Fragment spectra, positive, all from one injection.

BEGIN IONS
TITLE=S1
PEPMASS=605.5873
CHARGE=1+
85.1019 999 C6H13+
95.0863 504 C7H11+
97.1017 357 C7H13+
83.0861 317 C6H11+
81.0708 242 C6H9+
109.1017 211 C8H13+
111.1173 190 C8H15+
123.1172 149 C9H15+
121.1017 138 C9H13+
99.1174 98 C7H15+
265.2525 90
135.1173 78 C10H15+
205.7937 61
149.1324 61 C11H17+
158.8004 58
402.6727 55
338.6516 49
END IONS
Precursor ion composition C40H77O3+; no structure assigned. Elutes at 17.3 min. Energy setting: 25.

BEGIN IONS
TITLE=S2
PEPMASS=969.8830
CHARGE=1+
969.8827 999 C61H118NaO6+ precursor
713.6431 47 C45H86NaO4+
601.5172 45
685.6104 40
691.6602 35 C43H88NaO4+
663.6304 33
579.5353 26 C35H72NaO4+
573.4871 20 C35H66NaO4+
95.0862 20 C7H11+
551.5060 19 C35H67O4+
123.1175 18 C9H15+
85.1021 14 C6H13+
109.1020 14 C8H13+
81.0705 13 C6H9+
83.0862 13 C6H11+
97.1018 11 C7H13+
137.1325 8 C10H17+
223.2390 6
437.6552 5
490.0872 5
301.3013 5
END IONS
Tentative composition C61H118NaO6+. Elutes at 17.7 min. Energy setting: 25.

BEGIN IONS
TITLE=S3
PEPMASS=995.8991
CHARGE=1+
995.8979 999 C63H120NaO6+ precursor
711.6275 45 C45H84NaO4+
601.5165 35
739.6543 30
579.5361 24
689.6402 21
97.1020 21 C7H13+
717.6761 21 C45H90NaO4+
83.0864 21 C6H11+
95.0864 17 C7H11+
627.5333 16 C39H72NaO4+
81.0708 16 C6H9+
109.1021 14 C8H13+
691.6588 11 C43H88NaO4+
713.6428 11
85.1020 11 C6H13+
123.1175 10 C9H15+
248.9776 10
599.5008 9
111.1175 8 C8H15+
577.5293 7
452.1530 6
629.5518 6
685.6135 6 C43H82NaO4+
883.0822 5
END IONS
Tentative composition C63H120NaO6+. Elutes at 17.6 min. Energy setting: 25.

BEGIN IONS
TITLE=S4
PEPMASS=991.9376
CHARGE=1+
691.6514 999
692.6537 964
579.5267 800
690.6449 610 C44H84NO4+
718.6688 607
717.6672 582 C46H87NO4+•
95.0861 567 C7H11+
578.5228 502
580.5303 481
607.5577 447
83.0863 438 C6H11+
81.0706 428 C6H9+
97.1019 390 C7H13+
689.6371 388 C44H83NO4+•
606.5539 336
109.1015 284 C8H13+
608.5589 235
85.1019 215 C6H13+
96.0892 206
716.6671 198
663.6155 185
111.1172 179 C8H15+
577.5175 169 C32H69N2O6+
123.1171 164 C9H15+
98.1050 155
265.2530 143 C18H33O+
135.1169 140 C10H15+
82.0739 139
END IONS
Composition C62H123N2O6+; not identified further. This ion alone may not settle the call. Elutes at 17.5 min. Energy setting: 25.

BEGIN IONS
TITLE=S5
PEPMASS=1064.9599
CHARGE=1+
689.6455 999 C45H85O4+
95.0863 521 C7H11+
81.0706 412 C6H9+
653.5502 373
97.1019 319 C7H13+
109.1014 317 C8H13+
83.0863 293 C6H11+
341.2838 269
679.5704 266 C45H75O4+
765.6734 262
791.6935 243 C53H91O4+
121.1016 202 C9H13+
123.1171 193 C9H15+
111.1174 183 C8H15+
145.1015 168 C11H13+
85.1018 164 C6H13+
93.0705 163 C7H9+
133.1013 158 C10H13+
131.0855 141 C10H11+
107.0860 141 C8H11+
159.1172 132 C12H15+
149.1325 128 C11H17+
135.1175 124 C10H15+
91.0548 112 C7H7+
119.0856 111 C9H11+
661.6110 111
147.1166 104 C11H15+
681.5803 102
END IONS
C69H126NO6+; most likely C69H122O6 as [M+NH4]+. No structure assigned. Elutes at 17.4 min. Energy setting: 25.

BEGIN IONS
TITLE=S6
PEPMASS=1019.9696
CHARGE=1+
719.6825 999
718.6770 747
720.6899 676 C46H90NO4+
607.5589 585
606.5529 526
97.1020 436 C7H13+
605.5403 394 C38H71NO4+•
717.6613 390
95.0861 383 C7H11+
83.0861 348 C6H11+
81.0706 323 C6H9+
692.6507 294
608.5588 270
111.1172 246 C8H15+
109.1016 245 C8H13+
604.5372 239
123.1169 231 C9H15+
691.6515 201
265.2518 143
84.0895 139
745.6964 137 C48H91NO4+•
716.6597 134
689.6330 132 C44H83NO4+•
266.2552 131
690.6450 131 C44H84NO4+
579.5270 123
98.1054 120
85.1016 116 C6H13+
END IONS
Composition C64H127N2O6+; not identified further. This ion alone may not settle the call. Elutes at 17.7 min. Energy setting: 25.

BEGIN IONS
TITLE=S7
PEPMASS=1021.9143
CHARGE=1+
1021.9133 999 C65H122NaO6+ precursor
627.5339 42 C39H72NaO4+
739.6575 38
737.6439 34 C47H86NaO4+
605.5519 26
717.6812 19 C47H89O4+
95.0862 15 C7H11+
711.6320 14
81.0707 13 C6H9+
83.0861 13 C6H11+
765.6758 12 C49H90NaO4+
689.6388 11
715.6663 11
97.1022 10 C7H13+
633.5770 10
109.1016 9 C8H13+
85.1020 8 C6H13+
272.9823 8
128.0477 8
947.7640 8
163.1484 8 C12H19+
135.1165 8 C10H15+
711.7698 7
961.1837 7
615.1976 7
513.9238 7
108.9963 7
END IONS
C65H122NaO6+; most likely C65H122O6 as [M+Na]+. No structure assigned. Elutes at 17.6 min. Energy setting: 25.

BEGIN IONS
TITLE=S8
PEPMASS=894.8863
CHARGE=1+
621.6195 999 C41H81O3+
85.1019 887 C6H13+
565.5554 444
593.5897 233 C39H77O3+
607.5624 215
537.5248 126
99.1174 110 C7H15+
635.5963 105
95.0860 100 C7H11+
83.0864 83 C6H11+
127.1486 70 C9H19+
97.1018 65 C7H13+
81.0706 55 C6H9+
109.1017 55 C8H13+
113.1330 51 C8H17+
239.2372 46 C16H31O+
141.1647 43 C10H21+
197.0814 39
91.0695 31
END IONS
Tentative composition C57H116NO5+. Elutes at 17.6 min. Energy setting: 25.

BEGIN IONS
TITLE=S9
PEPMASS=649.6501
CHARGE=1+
85.1019 999 C6H13+
649.6498 665 C43H85O3+ precursor
99.1175 137 C7H15+
113.1327 82 C8H17+
83.0863 75 C6H11+
170.8111 59
430.8242 55
603.5150 55
248.9286 50
127.1482 47 C9H19+
END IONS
Precursor ion composition C43H85O3+; no structure assigned. Elutes at 17.8 min. Energy setting: 25.

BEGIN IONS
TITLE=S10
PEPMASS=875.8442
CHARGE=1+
85.1019 999 C6H13+
619.6020 569
565.5530 292
605.5482 186
97.1019 183 C7H13+
83.0862 166 C6H11+
99.1173 147 C7H15+
593.5875 146
95.0861 139 C7H11+
111.1173 98 C8H15+
579.0020 95
81.0705 94 C6H9+
113.1328 93 C8H17+
563.5419 89 C37H71O3+
591.5711 68
127.1485 67 C9H19+
633.5782 63
123.1171 57 C9H15+
109.1017 51 C8H13+
239.2366 45
141.1637 42 C10H21+
537.5255 41 C35H69O3+
125.1323 36
428.6899 32
465.3520 31
539.7018 29
END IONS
Tentative composition C57H111O5+. Elutes at 17.4 min. Energy setting: 25.

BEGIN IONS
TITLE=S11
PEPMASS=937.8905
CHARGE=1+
663.6202 999
664.6227 897
636.5948 639 C40H78NO4+
635.5897 547
95.0862 519 C7H11+
81.0707 449 C6H9+
662.6176 411
637.6055 388
553.5093 382
607.5579 373
97.1019 339 C7H13+
608.5645 327 C38H74NO4+
638.6080 324
83.0863 318 C6H11+
109.1017 304 C8H13+
552.5062 300
634.5866 290
85.1019 290 C6H13+
581.5410 277
580.5341 254 C36H70NO4+
123.1170 207 C9H15+
606.5535 195
96.0896 190
554.5118 186
579.5282 180
578.5209 158
551.4970 151
110.1050 150
END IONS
Composition C58H117N2O6+; not identified further. This ion alone may not settle the call. Elutes at 17.3 min. Energy setting: 25.

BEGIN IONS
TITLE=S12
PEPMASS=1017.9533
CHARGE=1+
717.6688 999 C46H87NO4+•
718.6696 945
716.6617 565
605.5447 523
606.5443 490
95.0861 472 C7H11+
604.5437 448 C39H72O4+•
97.1019 436 C7H13+
83.0860 380 C6H11+
81.0705 295 C6H9+
109.1016 235 C8H13+
689.6339 180 C44H83NO4+•
265.2510 171
690.6402 168
607.5562 167
633.5717 159 C40H75NO4+•
121.1012 137 C9H13+
715.6531 130 C46H85NO4+•
111.1170 129 C8H15+
603.5324 125 C34H71N2O6+
82.0740 117
634.5723 114
98.1049 113
123.1171 106 C9H15+
135.1170 105 C10H15+
267.2592 104
477.6710 98
717.5585 97
END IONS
Composition C64H125N2O6+; not identified further. This ion alone may not settle the call. Elutes at 17.5 min. Energy setting: 25.

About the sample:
Acquired on: Thermo Q Exactive Orbitrap
Run type: pooled QC
Method: positive ion mode
Run details: chromatography: Reversed phase; ACQUITY UPLC CSH C18 (150 x 2.1mm,1.7um); sample source: Renal cancer cells (RCC4) Factor Value[Ion; material: Renal cancer cells (RCC4)
Title: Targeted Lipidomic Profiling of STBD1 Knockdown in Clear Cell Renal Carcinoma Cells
